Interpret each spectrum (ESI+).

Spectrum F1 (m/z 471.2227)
vs (> 70 %): 225.1239 [C11H17N2O3+]
s (30–70 %): 128.0708 [C6H10NO2+],273.1453 [C12H21N2O5+]
m (10–30 %): 84.0809 [C5H10N+],110.0601 [C6H8NO+],130.0862 [C6H12NO2+],226.1268,255.1344 [C12H19N2O4+],435.1974 [C18H31N2O10+]
w (≤ 10 %): 81.0338 [C5H5O+],85.0294 [C4H5O2+],96.0446 [C5H6NO+],98.0966 [C6H12N+],129.0744,142.0869 [C7H12NO2+],147.1117,159.1149,176.1071,180.1028 [C10H14NO2+],193.1333,194.1178,212.1276,274.1478,291.1555 [C12H23N2O6+],309.1634,436.2013,453.2082 [C18H33N2O11+],471.2181 [C18H35N2O12+ precursor]
Result: The ion is C18H35N2O12+. Retention 0.2 min.

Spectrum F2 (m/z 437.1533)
vs (> 70 %): 122.0602 [C7H8NO+]
m (10–30 %): 114.0013 [C4H4NOS+],134.0599 [C8H8NO+],193.0986
w (≤ 10 %): 95.0477,114.0579,123.0627,127.0420,137.0732,139.0362,160.0438,161.0394,162.0629,165.0676,170.9965,175.0283,190.0488,193.0634,194.1032,208.0452,211.0683,221.0924,225.1338,232.0779,269.0934,349.0838
Result: Ion C19H25N4O6S+, likely [M+H]+ of C19H24N4O6S; structure open. Class: Peptidomimetics. Retention 1.4 min.
Structure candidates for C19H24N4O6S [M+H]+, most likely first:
  CC(N)C(=O)NC(C(=O)NC1C(=O)N2C1SC(C)(C)C2C(=O)O)c1ccc(O)cc1 (in silico): 0.21
  none of these: 0.79

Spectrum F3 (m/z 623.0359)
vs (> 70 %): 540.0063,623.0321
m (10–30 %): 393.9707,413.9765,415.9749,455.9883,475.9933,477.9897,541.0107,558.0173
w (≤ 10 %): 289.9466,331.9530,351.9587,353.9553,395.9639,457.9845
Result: Unassigned. Retention 1.1 min.

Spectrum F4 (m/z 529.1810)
vs (> 70 %): 122.0599 [C7H8NO+],136.0758 [C8H10NO+]
s (30–70 %): 114.0000,208.0427 [C10H10NO2S+],285.1228
m (10–30 %): 123.0635,137.0796,160.0415,181.0988,203.1038,211.0713 [C9H11N2O4+],234.0212 [C11H8NO3S+],349.0865
w (≤ 10 %): 91.0543 [C7H7+],95.0490,107.0489,114.0338,115.0011,119.0492 [C8H7O+],190.0502 [C10H8NO3+],227.1007,275.0776 [C12H11N4O4+],286.1288,300.1559 [C13H22N3O5+],321.0940 [C20H17O2S+],350.0864,366.1124,428.1591
Result: Ion C25H29N4O7S+, likely [M+H]+ of C25H28N4O7S; structure open. Class: Peptidomimetics. Retention 2.8 min.

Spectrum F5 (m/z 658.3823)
vs (> 70 %): 216.0984 [C8H14N3O4+],329.1818
m (10–30 %): 217.1182 [C9H17N2O4+],330.1920,442.2681
w (≤ 10 %): 86.0952,105.0659 [C3H9N2O2+],116.0702,181.0617,188.1031,199.0675,218.1210,227.1752,229.0920,301.1882 [C13H25N4O4+],310.2095,311.1680,331.2145,376.1628,377.1134,377.1654,414.2737,415.2690,425.2306,427.0866,443.2662,444.2697,658.3765 [C29H52N7O10+ precursor]
Result: Ion C29H52N7O10+, likely [M+H]+ of C29H51N7O10; structure open. Class: Polypeptides. Retention 3.1 min.

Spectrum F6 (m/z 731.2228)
vs (> 70 %): 349.0856
s (30–70 %): 114.0006 [C4H4NOS+],208.0431 [C10H10NO2S+]
m (10–30 %): 160.0431 [C6H10NO2S+],211.0716 [C9H11N2O4+],350.0892
w (≤ 10 %): 115.0025,115.9971,116.0703,134.0599,165.0651,180.0482 [C9H10NOS+],190.0512,209.0467,210.0409,212.0732,215.0480,234.0240 [C7H8NO8+],255.0444,277.0984,303.0833,305.0992,321.0912,322.0958,331.0756,351.0867,366.1118,367.1129
Result: The ion is C32H39N6O10S2+. Class: Peptidomimetics. Retention 0.6 min.
Structure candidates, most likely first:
  Amoxicillin, CC1(C)SC2C(NC(=O)C(N)c3ccc(O)cc3)C(=O)N2C1C(=O)O as [2M+H]+: 0.30
  CC1(C)SC(C(NC(=O)C(N)c2ccc(O)cc2)C(=O)NC(C(=O)NC2C(=O)N3C2SC(C)(C)C3C(=O)O)c2ccc(O)cc2)NC1C(=O)O as [M+H]+: 0.05
  none of these: 0.65

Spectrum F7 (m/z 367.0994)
vs (> 70 %): 114.0373 [C5H8NS+],160.0430 [C6H10NO2S+]
s (30–70 %): 107.0490 [C7H7O+],128.0531 [C6H10NS+],133.0286 [C8H5O2+],189.0696
m (10–30 %): 87.0266 [C4H7S+],122.0612,134.0607 [C8H8NO+],136.0757 [C8H10NO+],146.0611 [C9H8NO+],163.0857,174.0580 [C7H12NO2S+]
w (≤ 10 %): 69.0452 [C3H5N2+],100.0397 [C4H6NO2+],113.0327,115.0230,119.0489 [C8H7O+],126.0376 [C6H8NS+],134.0320,142.0320 [C6H8NOS+],143.0638 [C6H11N2S+],148.0761 [C9H10NO+],162.0543 [C9H8NO2+],183.0595 [C8H11N2OS+],191.0811 [C10H11N2O2+],217.0617 [C11H9N2O3+],243.1143
Result: Ion C16H19N2O6S+, likely [M+H]+ of C16H18N2O6S; structure open. Retention 0.5 min.

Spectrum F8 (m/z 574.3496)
vs (> 70 %): 215.1392 [C10H19N2O3+],243.1352 [C11H19N2O4+]
m (10–30 %): 86.0954,129.0658 [C5H9N2O2+],185.1648 [C10H21N2O+],197.1277,213.1585,225.1226,233.1538 [C15H21O2+],244.1365,314.2101,342.2025 [C16H28N3O5+],343.2067
w (≤ 10 %): 72.0812 [C4H10N+],87.0538,102.0531,120.0832,170.1227,213.1057,214.1643,216.1464 [C8H18N5O2+],229.1182 [C10H17N2O4+],263.0966,296.1938 [C10H26N5O5+],324.1972,332.0648,332.2117,344.2196
Result: Ion C26H48N5O9+, likely [M+H]+ of C26H47N5O9; structure open. Retention 3.2 min.

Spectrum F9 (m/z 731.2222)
vs (> 70 %): 160.0429 [C6H10NO2S+]
m (10–30 %): 207.0775 [C10H11N2O3+],366.1111
w (≤ 10 %): 113.0328,114.0365,122.0620,161.0470,162.0388,208.0787,311.1017,339.0996,367.1130,368.1135,385.0748
Result: The ion is C32H39N6O10S2+. Class: Peptidomimetics. Retention 2.8 min.
Structure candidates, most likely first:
  Amoxicillin, CC1(C)SC2C(NC(=O)C(N)c3ccc(O)cc3)C(=O)N2C1C(=O)O as [2M+H]+: 0.30
  amoxicillin diketopiperazine, CC1(C)SC(C2NC(=O)C(c3ccc(O)cc3)NC2=O)NC1C(=O)O as [2M+H]+: 0.09
  CC1(C)SC(C(NC(=O)C(N)c2ccc(O)cc2)C(=O)NC(C(=O)NC2C(=O)N3C2SC(C)(C)C3C(=O)O)c2ccc(O)cc2)NC1C(=O)O as [M+H]+: 0.04
  none of these: 0.57

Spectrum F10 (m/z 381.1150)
vs (> 70 %): 114.0376 [C5H8NS+],160.0428 [C6H10NO2S+]
s (30–70 %): 107.0492 [C7H7O+],133.0283 [C8H5O2+],134.0599 [C8H8NO+],162.0541 [C9H8NO2+],217.0616 [C11H9N2O3+]
m (10–30 %): 87.0275,127.0494 [C5H7N2O2+],142.0318 [C6H8NOS+],161.0704 [C9H9N2O+],174.0590 [C7H12NO2S+],187.0536,189.0687 [C7H13N2O2S+],197.0381,200.0393,209.0380,215.0499,221.0927 [C11H13N2O3+],234.0207,243.0421,249.0877 [C12H13N2O4+],255.0444 [C10H11N2O4S+],331.0765,349.0865 [C16H17N2O5S+]
w (≤ 10 %): 70.0647 [C4H8N+],146.0599 [C9H8NO+],303.0787
Result: Ion C17H21N2O6S+, likely [M+H]+ of C17H20N2O6S; structure open. Class: Peptidomimetics. Retention 2.6 min.
Structure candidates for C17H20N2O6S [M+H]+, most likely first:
  COC1(NC(=O)COc2ccccc2)C(=O)N2C(C(=O)O)C(C)(C)SC21: 0.13
  none of these: 0.87

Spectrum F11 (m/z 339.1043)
vs (> 70 %): 121.0284 [C7H5O2+]
m (10–30 %): 128.0514,178.0506 [C9H8NO3+]
w (≤ 10 %): 84.9596,87.0230,91.0539 [C7H7+],100.0393 [C4H6NO2+],101.0421 [C5H9S+],120.0813 [C8H10N+],122.0319,174.0570,176.0556 [C6H10NO5+],180.0325 [C5H10NO4S+],218.1880,223.1536
Result: Ion C15H19N2O5S+, likely [M+H]+ of C15H18N2O5S; structure open. Class: Carboxylic acids and derivatives. Retention 3.3 min.
Structure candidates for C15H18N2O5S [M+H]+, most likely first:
  CC1(C)SC(CNC(=O)C(=O)c2ccc(O)cc2)NC1C(=O)O (in silico): 0.12
  CC1(C)SC(C(C=O)NC(=O)c2ccccc2O)NC1C(=O)O (in silico): 0.04
  none of these: 0.84

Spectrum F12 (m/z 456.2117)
vs (> 70 %): 258.1339 [C12H20NO5+],276.1445 [C12H22NO6+]
s (30–70 %): 230.1392 [C11H20NO4+]
m (10–30 %): 86.0964 [C5H12N+],132.1033,144.1021 [C7H14NO2+],210.1135 [C11H16NO3+],212.1286 [C11H18NO3+],231.1406,259.1364,277.1480
w (≤ 10 %): 85.0291 [C4H5O2+],88.0395 [C3H6NO2+],91.0374,97.0276 [C5H5O2+],101.0250,143.0575,161.0695,164.1062 [C10H14NO+],194.1205,211.1174,248.1535,260.1395,438.1950
Result: Ion C18H34NO12+, likely [M+H]+ of C18H33NO12; structure open. Retention 0.4 min.
Structure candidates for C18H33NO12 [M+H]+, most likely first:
  CC(C)CC(NCC1(O)OCC(O)C(OC2OC(CO)C(O)C(O)C2O)C1O)C(=O)O: 0.23
  CC(C)CC(NCC1(O)OC(CO)C(OC2OC(CO)C(O)C(O)C2O)C1O)C(=O)O: 0.13
  none of these: 0.64

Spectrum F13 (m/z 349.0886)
vs (> 70 %): 114.0007 [C4H4NOS+]
s (30–70 %): 134.0601 [C8H8NO+],137.0057 [C7H5OS+]
m (10–30 %): 86.0060 [C3H4NS+],107.0495 [C7H7O+],114.0370 [C5H8NS+],137.0707 [C7H9N2O+],165.0663 [C8H9N2O2+],178.0322 [C9H8NOS+]
w (≤ 10 %): 70.0657,94.0655,96.0449,106.0655 [C7H8N+],115.0028,115.9972 [C3H2NO4+],119.0487 [C8H7O+],122.0606 [C7H8NO+],133.0289,134.0367,135.0639,139.0207 [C7H7OS+],146.0598,160.0428 [C6H10NO2S+],162.0544 [C9H8NO2+],163.0213 [C9H7OS+],180.0484 [C9H10NOS+],206.0277 [C10H8NO2S+],234.0215
Result: Ion C16H17N2O5S+, likely [M+H]+ of C16H16N2O5S; structure open. Retention 0.6 min.

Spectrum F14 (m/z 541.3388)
vs (> 70 %): 229.1556 [C11H21N2O3+]
s (30–70 %): 101.0713 [C4H9N2O+]
m (10–30 %): 70.0658 [C4H8N+],86.0977,126.0532 [C4H6N4O+•],157.1344 [C8H17N2O+],185.1277 [C9H17N2O2+],230.1588,313.1866 [C14H25N4O4+],339.2019 [C16H27N4O4+]
w (≤ 10 %): 84.0438 [C4H6NO+],130.0866 [C6H12NO2+],132.1027 [C6H14NO2+],158.1364,159.0904,160.0451,186.1253,205.0779,209.0939,215.1396 [C10H19N2O3+],223.0679 [C5H11N4O6+],226.1277,228.0754,242.1522,279.1347,340.2009,349.0806,496.1805
Result: Ion C25H45N6O7+, likely [M+H]+ of C25H44N6O7; structure open. Retention 3.1 min.

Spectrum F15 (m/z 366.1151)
vs (> 70 %): 114.0373 [C5H8NS+],160.0428 [C6H10NO2S+]
m (10–30 %): 113.0341 [C4H5N2O2+]
w (≤ 10 %): 85.0388,87.0265 [C4H7S+],115.0396,116.0331,142.0313 [C6H8NOS+],161.0457,162.0394 [C5H8NO5+]
Result: The ion is C16H20N3O5S+. Class: Peptidomimetics. Retention 2.7 min.

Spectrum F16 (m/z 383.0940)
vs (> 70 %): 121.0284 [C7H5O2+],160.0418 [C6H10NO2S+]
s (30–70 %): 114.0380 [C5H8NS+],128.0526 [C6H10NS+]
w (≤ 10 %): 56.9652,70.0653,82.0640,84.0808,87.0250,102.0365,104.0568,115.0397,122.0314,142.0327,144.0869,146.0653,161.0499,173.0506,174.0572,178.0484,199.0564,210.0205,260.0364,261.0291,300.1382,311.1003,331.2195,346.0003
Result: Ion C16H19N2O7S+, likely [M+H]+ of C16H18N2O7S; structure open. Retention 3.1 min.
Structure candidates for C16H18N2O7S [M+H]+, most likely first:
  CC1(C)SC(C(NC(=O)C(=O)c2ccc(O)cc2)C(=O)O)NC1C(=O)O (in silico): 0.22
  none of these: 0.78

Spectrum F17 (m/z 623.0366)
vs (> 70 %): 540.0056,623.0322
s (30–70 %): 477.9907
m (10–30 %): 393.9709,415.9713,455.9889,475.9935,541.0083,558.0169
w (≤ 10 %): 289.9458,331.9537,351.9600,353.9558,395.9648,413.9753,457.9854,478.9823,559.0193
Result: Not annotated. Retention 1.7 min.

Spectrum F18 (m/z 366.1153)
vs (> 70 %): 114.0008 [C4H4NOS+]
s (30–70 %): 134.0602 [C8H8NO+]
m (10–30 %): 137.0058 [C7H5OS+],160.0433 [C6H10NO2S+],162.0548 [C9H8NO2+],165.0660 [C8H9N2O2+ (piece *NC(=O)C(N)c1ccc(O)cc1)]
w (≤ 10 %): 70.0651 [C4H8N+],86.0059 [C3H4NS+],106.0651 [C7H8N+],107.0494 [C7H7O+],114.0374 [C5H8NS+],115.0036,115.9967,122.0601 [C7H8NO+ (piece *C(N)c1ccc(O)cc1)],133.0527,134.0368,135.0632,137.0713 [C7H9N2O+],139.0212 [C7H7OS+],163.0214 [C9H7OS+],178.0322 [C9H8NOS+],180.0481 [C9H10NOS+],190.0493,193.0615,206.0275 [C10H8NO2S+],211.0711,234.0226 [C11H8NO3S+],275.0856
Result: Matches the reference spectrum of Amoxicillin. Formula C16H19N3O5S, ion [M+H]+, structure CC1(C)SC2C(NC(=O)C(N)c3ccc(O)cc3)C(=O)N2C1C(=O)O. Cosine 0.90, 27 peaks. Retention 0.6 min.

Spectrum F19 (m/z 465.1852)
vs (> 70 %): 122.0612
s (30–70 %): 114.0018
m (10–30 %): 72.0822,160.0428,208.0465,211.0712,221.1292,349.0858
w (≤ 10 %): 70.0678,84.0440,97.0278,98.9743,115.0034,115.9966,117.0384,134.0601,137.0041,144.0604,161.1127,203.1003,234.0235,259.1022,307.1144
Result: Unknown. Retention 2.8 min.

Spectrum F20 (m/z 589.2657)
vs (> 70 %): 343.1665
s (30–70 %): 265.1536,344.1678,391.1907
m (10–30 %): 120.0820 [C5H11FNO+],355.1665,374.1851
w (≤ 10 %): 71.0493 [C4H7O+],132.0740,198.0908,199.0935,230.1160,231.1219,264.1201,342.9115,356.1655,373.1755,409.1921,508.2126,553.2357,571.2581
Result: Formula only (level 4): C26H31F3N10O3, [M+H]+. Retention 1.8 min.

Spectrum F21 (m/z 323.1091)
vs (> 70 %): 107.0493 [C7H7O+]
s (30–70 %): 189.0694 [C7H13N2O2S+]
m (10–30 %): 114.0379 [C5H8NS+],133.0284 [C8H5O2+],160.0424 [C6H10NO2S+]
w (≤ 10 %): 69.0464,87.0260 [C4H7S+],108.0525,115.0217,119.0496 [C8H7O+],126.0376 [C6H8NS+],128.0510,136.0748,143.0645 [C6H11N2S+],146.0608,163.0859 [C9H11N2O+],172.0428 [C7H10NO2S+],174.0537,190.0725,191.0785,243.1124 [C14H15N2O2+]
Result: Ion C15H19N2O4S+, likely [M+H]+ of C15H18N2O4S; structure open. Retention 0.5 min.

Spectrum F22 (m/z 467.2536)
vs (> 70 %): 120.0809 [C8H10N+]
s (30–70 %): 86.0965 [C5H12N+],176.1069 [C11H14NO+],187.1435 [C9H19N2O2+],221.1277 [C12H17N2O2+]
m (10–30 %): 129.1040,197.1299,219.1355,231.1116,249.1225
w (≤ 10 %): 74.0605 [C3H8NO+],82.0646,84.0805 [C5H10N+],131.1206,159.0918 [C10H11N2+],160.0455,169.1340 [C9H17N2O+],177.1097,186.0939,203.1189 [C12H15N2O+],212.1203,215.1416,221.0948,222.1324,229.1570,232.1188 [C10H18NO5+],250.1261,322.0805
Result: Ion C22H35N4O7+, likely [M+H]+ of C22H34N4O7; structure open. Class: Polypeptides. Retention 3.0 min.
Structure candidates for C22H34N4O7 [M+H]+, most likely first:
  CC(C)CC(NC(=O)C(NC(=O)C(N)Cc1ccccc1)C(C)O)C(=O)NC(CO)C(=O)O (in silico): 0.16
  CCC(C)C(NC(=O)C(NC(=O)C(N)Cc1ccccc1)C(C)O)C(=O)NC(CO)C(=O)O (in silico): 0.07
  none of these: 0.77

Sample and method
Organism or sample type: Homo sapiens
MS platform: maXis
Preparation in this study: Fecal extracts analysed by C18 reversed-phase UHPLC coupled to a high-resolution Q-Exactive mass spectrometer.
Material: feces
Clinical group: Crohn's disease
Dataset: IBD Severity Part 2 Human Samples
